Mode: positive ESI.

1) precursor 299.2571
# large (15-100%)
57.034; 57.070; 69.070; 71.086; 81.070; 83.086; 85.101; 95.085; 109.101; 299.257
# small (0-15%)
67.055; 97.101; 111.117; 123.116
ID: Ion formula C18H35O3+; adduct and structure open. Elutes at 5.7 min.
Peak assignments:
- 57.034 C3H5O+
- 57.070 C4H9+
- 67.055 C5H7+
- 69.070 C5H9+
- 71.086 C5H11+
- 81.070 C6H9+
- 83.086 C6H11+
- 85.101 C6H13+
- 95.085 C7H11+
- 97.101 C7H13+
- 109.101 C8H13+
- 111.117 C8H15+
- 123.116 C9H15+
- 299.257 C18H35O3+ precursor

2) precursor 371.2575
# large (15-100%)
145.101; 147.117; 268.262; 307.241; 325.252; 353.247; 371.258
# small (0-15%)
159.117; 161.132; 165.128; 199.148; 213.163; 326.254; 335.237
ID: Ion formula C24H35O3+; adduct and structure open. Elutes at 5.6 min.
Peak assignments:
- 145.101 C11H13+
- 147.117 C11H15+
- 159.117 C12H15+
- 161.132 C12H17+
- 165.128 C11H17O+
- 199.148 C15H19+
- 213.163 C16H21+
- 307.241 C23H31+
- 325.252 C23H33O+
- 335.237 C24H31O+
- 353.247 C24H33O2+
- 371.258 C24H35O3+ precursor

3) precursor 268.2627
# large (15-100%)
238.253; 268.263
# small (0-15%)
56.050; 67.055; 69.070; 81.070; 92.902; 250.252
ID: Ion formula C17H34NO+; adduct and structure open. Elutes at 5.6 min.
Peak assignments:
- 56.050 C3H6N+
- 67.055 C5H7+
- 69.070 C5H9+
- 81.070 C6H9+
- 238.253 C16H32N+
- 250.252 C17H32N+
- 268.263 C17H34NO+ precursor

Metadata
Organism or sample type: Mus musculus
MS platform: Q Exactive
Preparation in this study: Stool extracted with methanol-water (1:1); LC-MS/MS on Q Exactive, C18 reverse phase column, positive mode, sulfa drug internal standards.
Material: stool
Method: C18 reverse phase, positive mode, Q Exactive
Extract: methanol-water (1:1)
Latitude and longitude as deposited: 42.06 N, 87.67 W
Sleep: sleep deprivation
Treatment: BBS (control)
Time: surgery
Strain: C57BL/6N
Project: ONR Primary - Stool
